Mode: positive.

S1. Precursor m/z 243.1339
>20%: 98.096 [C6H12N+] 84.081 [C5H10N+] 70.065 [C4H8N+] 98.060 [C5H8NO+] 84.045 [C4H6NO+] 86.096 [C5H12N+]
5-20%: 71.930
Ion formula C11H19N2O4+; adduct and structure open. Confidence 0.99. RT 983 s. Collision energy 50.

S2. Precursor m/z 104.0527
>20%: 56.049 [C3H6N+ (CH4S lost)] 61.011 [C2H5S+ (C2H5N lost)]
5-20%: 58.065 [C3H8N+ (CH2S lost)] 87.044 57.033
<5%: 86.060 57.081 44.045
Ion formula C4H10NS+; adduct and structure open. Possibly formed in the source. Confidence 1.00. RT 982 s. Collision energy 50.

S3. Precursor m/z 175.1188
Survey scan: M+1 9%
>20%: 70.065 [C4H8N+] 60.056 84.081
5-20%: 116.070 [C5H10NO2+ (piece *CCCC(N)C(=O)O)] 112.076 72.081 [C4H10N+] 130.099 54.966
C6H14N4O2, seen as [M+H]+. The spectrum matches Arginine, N=C(N)NCCCC(N)C(=O)O (MSI level 2). Regioisomers cannot be ruled out by MS2. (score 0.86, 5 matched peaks). RT 980 s. Collision energy 50.

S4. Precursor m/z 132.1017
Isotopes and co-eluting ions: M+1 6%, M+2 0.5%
>20%: 86.096 [C5H12N+ (CH2O2 lost)]
5-20%: 44.049 [C2H6N+ (C4H8O2 lost)] 57.033 69.070 [C5H9+ (CH5NO2 lost)] 86.060
<5%: 132.102 [precursor] 56.049 43.054 [C3H7+ (C3H7NO2 lost)] 58.029 41.038 [C3H5+ (C3H9NO2 lost)] 68.049 84.044 87.026
Tentative: Leucine (C6H13NO2, [M+H]+), CC(C)CC(N)C(=O)O, or a close isomer. The isomer Norleucine (CCCCC(N)C(=O)O) fits about as well. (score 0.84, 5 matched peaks). RT 984 s. Collision energy 50.

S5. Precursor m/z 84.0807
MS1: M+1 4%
>20%: 84.081 [precursor] 56.049 [C3H6N+ (C2H4 lost)]
<5%: 42.034 [C2H4N+ (C3H6 lost)] 57.034 55.054 [C4H7+ (CH3N lost)]
Ion formula C5H10N+; adduct and structure open. Possibly formed in the source. Confidence 1.00. RT 983 s. Collision energy 50.

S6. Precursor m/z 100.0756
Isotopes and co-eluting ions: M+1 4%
>20%: 56.049 [C3H6N+ (C2H4O lost)]
5-20%: 84.044 [C4H6NO+ (CH4 lost)]
<5%: 60.081 48.929 62.972
Ion formula C5H10NO+; adduct and structure open. Confidence 1.00. RT 982 s. Collision energy 50.

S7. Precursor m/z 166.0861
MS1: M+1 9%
>20%: 120.081 [C8H10N+ (CH2O2 lost)]
5-20%: 103.054 [C8H7+ (CH5NO2 lost)]
<5%: 107.049 [C7H7O+ (C2H5NO lost)] 93.070 [C7H9+ (C2H3NO2 lost)] 79.054 [C6H7+ (C3H5NO2 lost)] 131.049 [C9H7O+ (H2O + NH3 lost)] 77.038
C9H11NO2, seen as [M+H]+. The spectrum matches Phenylalanine, NC(Cc1ccccc1)C(=O)O (MSI level 2). No standard was run, so an isomer is possible. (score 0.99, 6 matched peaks). RT 982 s. Collision energy 50.

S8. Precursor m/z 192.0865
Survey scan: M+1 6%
>20%: 146.081 [C6H12NO3+ (CH2O2 lost)] 57.033 [C3H5O+] 56.050 [C3H6N+] 88.039 [C3H6NO2+] 104.071 [C4H10NO2+ (C3H4O3 lost)]
5-20%: 167.049
Ion C7H14NO5+, likely [M+H]+ of C7H13NO5; structure open. Confidence 0.97. RT 980 s. Collision energy 50.
Ranked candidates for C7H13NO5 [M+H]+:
  CC1(C(=O)O)NC(CO)(CO)CO1 0.34
  other 0.66

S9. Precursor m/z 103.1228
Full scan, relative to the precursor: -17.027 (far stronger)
>20%: 86.096 [C5H12N+ (NH3 lost)]
5-20%: 58.065 [C3H8N+ (C2H7N lost)] 95.049 56.050 [C3H6N+ (C2H9N lost)] 42.034 [C2H4N+ (C3H11N lost)]
Ion C5H15N2+, likely [M+H]+ of C5H14N2; structure open. Likely class: Organonitrogen compounds. Confidence 0.85. RT 982 s. Collision energy 50.
Ranked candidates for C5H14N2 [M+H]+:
  Cadaverine, NCCCCCN 0.12
  Dimethylaminopropylamine, CN(C)CCCN 0.09
  other 0.79

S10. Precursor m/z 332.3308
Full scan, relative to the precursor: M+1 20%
>20%: 91.054 [C7H7+] 58.065 [C3H8N+] 332.331 [precursor] 240.269 [C16H34N+ (C7H8 lost)]
<5%: 57.070
Benzyl-dimethyl-tetradecylammonium, CCCCCCCCCCCCCC[N+](C)(C)Cc1ccccc1 or a close isomer (C23H42N, [M]+). Confidence 0.96. RT 979 s. Collision energy 50.
Ranked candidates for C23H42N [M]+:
  Benzyl-dimethyl-tetradecylammonium, CCCCCCCCCCCCCC[N+](C)(C)Cc1ccccc1 0.96
  other 0.04

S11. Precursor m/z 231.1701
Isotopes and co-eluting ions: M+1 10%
>20%: 72.081 [C4H10N+] 86.096 [C5H12N+]
5-20%: 55.054 [C4H7+] 69.070
<5%: 70.065 [C4H8N+] 132.102 [C6H14NO2+ (C5H9NO lost)] 92.984
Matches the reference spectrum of ValylIsoleucine. Formula C11H22N2O3, ion [M+H]+, structure CCC(C)C(NC(=O)C(N)C(C)C)C(=O)O. Stereochemistry is not determined. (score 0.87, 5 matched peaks). RT 984 s. Collision energy 50.

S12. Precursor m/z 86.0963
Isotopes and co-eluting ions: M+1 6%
>20%: 86.096 [precursor] 44.049 [C2H6N+ (C3H6 lost)]
5-20%: 69.070 [C5H9+ (NH3 lost)] 43.054 [C3H7+ (C2H5N lost)] 41.038 [C3H5+ (C2H7N lost)]
<5%: 57.057 58.065 [C3H8N+ (C2H4 lost)] 69.033 42.034 68.049 55.032
Ion formula C5H12N+; adduct and structure open. Possibly formed in the source. Confidence 1.00. RT 980 s. Collision energy 50.

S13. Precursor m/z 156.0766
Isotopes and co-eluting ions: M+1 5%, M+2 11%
>20%: 110.071 [C5H8N3+ histidine immonium]
5-20%: 83.060 [C4H7N2+ (piece *Cc1cnc[nH]1)] 95.060 [C5H7N2+ (CH3NO2 lost)] 82.052 93.045 [C5H5N2+ (CH5NO2 lost)]
<5%: 156.077 [precursor] 60.056 70.065
[M+H]+, C6H9N3O2, NC(Cc1cnc[nH]1)C(=O)O, histidine [level 2] Isomers are not excluded. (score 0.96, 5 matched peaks). RT 979 s. Collision energy 50.

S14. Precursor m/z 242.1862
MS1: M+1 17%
>20%: 225.160 [C12H21N2O2+ (NH3 lost)] 84.081 [C5H10N+] 86.096 [C5H12N+] 141.102 [C7H13N2O+] 113.108 [C6H13N2+] 85.040 [C3H5N2O+] 196.061 242.188 [precursor] 233.056
5-20%: 69.070 [C5H9+] 57.042
Ion C12H24N3O2+, likely [M+H]+ of C12H23N3O2; structure open. Confidence 0.72. RT 981 s. Collision energy 50.
Ranked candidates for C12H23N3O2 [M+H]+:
  3-(4-aminobutyl)-6-(2-methylpropyl)piperazine-2,5-dione, CC(C)CC1NC(=O)C(CCCCN)NC1=O 0.34
  3-(4-aminobutyl)-6-[(2S)-butan-2-yl]piperazine-2,5-dione, CCC(C)C1NC(=O)C(CCCCN)NC1=O (in silico) 0.12
  other 0.54

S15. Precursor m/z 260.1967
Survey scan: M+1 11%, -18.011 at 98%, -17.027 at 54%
>20%: 84.081 [C5H10N+]
5-20%: 86.097 [C5H12N+] 130.086 [C6H12NO2+] 147.112 [C6H15N2O2+] 129.103 [C6H13N2O+] 56.049 [C3H6N+]
<5%: 81.962
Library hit: H-Lys-Leu-OH; C12H25N3O3; [M+H]+; CC(C)CC(NC(=O)C(N)CCCCN)C(=O)O. The spectrum does not separate it from Lysyl-Isoleucine (CCC(C)C(NC(=O)C(N)CCCCN)C(=O)O). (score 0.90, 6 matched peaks). RT 981 s. Collision energy 50.

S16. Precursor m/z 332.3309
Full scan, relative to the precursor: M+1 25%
>20%: 91.054 [C7H7+] 58.065 [C3H8N+] 332.331 [precursor] 240.269 [C16H34N+ (C7H8 lost)]
<5%: 292.986
Benzyl-dimethyl-tetradecylammonium, CCCCCCCCCCCCCC[N+](C)(C)Cc1ccccc1 or a close isomer (C23H42N, [M]+). Confidence 0.96. RT 984 s. Collision energy 50.
Ranked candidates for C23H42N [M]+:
  Benzyl-dimethyl-tetradecylammonium, CCCCCCCCCCCCCC[N+](C)(C)Cc1ccccc1 0.96
  other 0.04

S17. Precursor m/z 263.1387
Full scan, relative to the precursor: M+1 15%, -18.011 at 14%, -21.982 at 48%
>20%: 70.065 [C4H8N+]
5-20%: 86.097 [C5H12N+]
<5%: 110.071 184.921 112.113 57.033 163.892
Ion C14H19N2O3+, likely [M+H]+ of C14H18N2O3; structure open. Confidence 0.95. RT 980 s. Collision energy 50.
Ranked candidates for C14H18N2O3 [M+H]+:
  Prolylyphenylalanine, O=C(O)C(Cc1ccccc1)NC(=O)C1CCCN1 0.16
  other 0.84

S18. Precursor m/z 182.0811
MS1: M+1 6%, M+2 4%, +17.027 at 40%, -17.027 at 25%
>20%: 136.076 [C8H10NO+ (CH2O2 lost)] 123.044 [C7H7O2+ (C2H5NO lost)] 91.054 [C7H7+ (C2H5NO3 lost)] 165.054 [C9H9O3+ (NH3 lost)] 147.044 [C9H7O2+ (H2O + NH3 lost)] 119.049 [C8H7O+ (CH5NO2 lost)] 108.008
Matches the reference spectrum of Tyrosine. Formula C9H11NO3, ion [M+H]+, structure NC(Cc1ccc(O)cc1)C(=O)O. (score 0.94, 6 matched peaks). RT 983 s. Collision energy 50.

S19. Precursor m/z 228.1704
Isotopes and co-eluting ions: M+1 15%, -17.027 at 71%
>20%: 211.143 [C11H19N2O2+ (NH3 lost)] 127.086 [C6H11N2O+] 84.081 [C5H10N+] 70.065 [C4H8N+] 72.081 [C4H10N+] 86.096 [C5H12N+] 99.055 [C4H7N2O+]
Ion formula C11H22N3O2+; adduct and structure open. Confidence 0.97. RT 979 s. Collision energy 50.

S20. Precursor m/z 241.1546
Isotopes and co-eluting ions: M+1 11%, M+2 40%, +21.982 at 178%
>20%: 70.065 [C4H8N+] 72.081 [C4H10N+] 82.065 [C5H8N+] 195.150 [C11H19N2O+ (CH2O2 lost)] 197.025 61.912 117.014
Ion formula C12H21N2O3+; adduct and structure open. Confidence 1.00. RT 983 s. Collision energy 50.

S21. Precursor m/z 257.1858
>20%: 98.096 [C6H12N+] 98.060 [C5H8NO+] 70.065 [C4H8N+] 84.081 [C5H10N+]
5-20%: 223.144 [C12H19N2O2+ (CH6O lost)] 129.103 [C6H13N2O+] 139.087 [C7H11N2O+] 126.055 [C6H8NO2+]
Ion formula C13H25N2O3+; adduct and structure open. Confidence 0.97. RT 981 s. Collision energy 50.

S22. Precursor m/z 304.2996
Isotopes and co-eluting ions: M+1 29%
>20%: 91.054 [C7H7+] 304.300 [precursor] 58.065 [C3H8N+] 212.237 [C14H30N+ (C7H8 lost)]
5-20%: 70.065 [C4H8N+]
<5%: 256.876 223.199 60.933
Ion formula C21H38N+; adduct and structure open. Confidence 1.00. RT 980 s. Collision energy 50.

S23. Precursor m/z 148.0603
>20%: 84.044 [C4H6NO+ (CH2O2 + H2O lost)] 85.084
5-20%: 56.049 [C3H6N+ (C2H4O4 lost)] 84.081 102.055 [C4H8NO2+ (CH2O2 lost)] 57.033 [C3H5O+ (C2H5NO3 lost)] 131.090 46.937 74.886 97.881
Ion formula C5H10NO4+; adduct and structure open. Possibly formed in the source. Confidence 1.00. RT 980 s. Collision energy 50.

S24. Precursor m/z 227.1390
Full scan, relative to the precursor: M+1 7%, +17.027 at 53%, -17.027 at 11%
>20%: 70.065 [C4H8N+] 153.138 [C9H17N2+ (C2H2O3 lost)] 82.065 [C5H8N+] 181.134 [C10H17N2O+ (CH2O2 lost)] 68.050 [C4H6N+] 86.097 [C5H12N+] 104.867 84.081 [C5H10N+] 69.070 [C5H9+] 114.055 [C5H8NO2+] 219.929
Ion C11H19N2O3+, likely [M+H]+ of C11H18N2O3; structure open. Confidence 0.91. RT 983 s. Collision energy 50.
Ranked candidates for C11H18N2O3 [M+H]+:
  cyclo(L-Leu-L-4-Hyp), CC(C)CC1NC(=O)C2CC(O)CN2C1=O 0.12
  CC(C)CC1NC(=O)C2C(O)CCN2C1=O 0.10
  CCC(C)C1NC(=O)C2C(O)CCN2C1=O 0.07
  CCC(C)C1NC(=O)C2CCC(O)N2C1=O 0.04
  Staphyloamide A, CCC(C)C1NC(=O)C2(O)CCCN2C1=O 0.04
  other 0.63

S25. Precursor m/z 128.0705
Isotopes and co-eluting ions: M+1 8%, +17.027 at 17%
>20%: 82.065 [C5H8N+ (CH2O2 lost)] 128.070 [precursor] 55.054 [C4H7+ (C2H3NO2 lost)]
5-20%: 100.076 [C5H10NO+ (CO lost)] 70.065 [C4H8N+ (C2H2O2 lost)] 62.942 57.915
Ion formula C6H10NO2+; adduct and structure open. Confidence 1.00. RT 979 s. Collision energy 50.

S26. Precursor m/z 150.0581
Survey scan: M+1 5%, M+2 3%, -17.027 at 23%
>20%: 56.049 [C3H6N+ (C2H6O2S lost)] 61.011 [C2H5S+ (C3H7NO2 lost)] 104.053 [C4H10NS+ (CH2O2 lost)] 133.032 [C5H9O2S+ (NH3 lost)]
5-20%: 102.055 [C4H8NO2+ (CH4S lost)] 87.026 [C4H7S+ (CH5NO2 lost)]
<5%: 74.060 [C3H8NO+ (C2H4OS lost)] 74.024 [C2H4NO2+ (C3H8S lost)]
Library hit: Methionine; C5H11NO2S; [M+H]+; CSCCC(N)C(=O)O. No standard was run, so an isomer is possible. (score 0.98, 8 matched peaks). RT 981 s. Collision energy 50.

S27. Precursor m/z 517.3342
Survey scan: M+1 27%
>20%: 84.081 [C5H10N+] 129.102 [C6H13N2O+]
5-20%: 489.813 182.864 257.205 86.097 [C5H12N+] 101.108 [C5H13N2+] 97.110 129.869
Ion C23H45N6O7+, likely [M+H]+ of C23H44N6O7; structure open. Confidence 0.95. RT 982 s. Collision energy 50.

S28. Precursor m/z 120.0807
>20%: 120.081 [precursor] 103.054 [C8H7+ (NH3 lost)] 74.060 56.049 [C3H6N+ (C5H4 lost)]
5-20%: 93.070 [C7H9+ (HCN lost)] 102.055 91.054 [C7H7+ (CH3N lost)]
<5%: 105.045 57.033 42.034 95.049 58.935
Ion formula C8H10N+; adduct and structure open. Possibly formed in the source. Confidence 1.00. RT 983 s. Collision energy 50.

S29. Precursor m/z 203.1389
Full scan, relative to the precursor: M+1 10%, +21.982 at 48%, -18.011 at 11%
>20%: 86.097 [C5H12N+] 112.112 [C7H14N+ (C2H5NO3 lost)] 199.256 160.945 84.081 [C5H10N+]
Ion formula C9H19N2O3+; adduct and structure open. Confidence 0.96. RT 979 s. Collision energy 50.
Ranked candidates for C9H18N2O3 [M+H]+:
  Leu-ala, CC(C)CC(N)C(=O)NC(C)C(=O)O 0.10
  Ala-Ile, CCC(C)C(NC(=O)C(C)N)C(=O)O 0.04
  other 0.86

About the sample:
Organism or sample type: Escherichia coli
Acquired on: Thermo Orbitrap Exploris 240
Material: culture supernatant
Dose: 4x MIC
Strain: clinical isolate
Time: 2 h
Dataset: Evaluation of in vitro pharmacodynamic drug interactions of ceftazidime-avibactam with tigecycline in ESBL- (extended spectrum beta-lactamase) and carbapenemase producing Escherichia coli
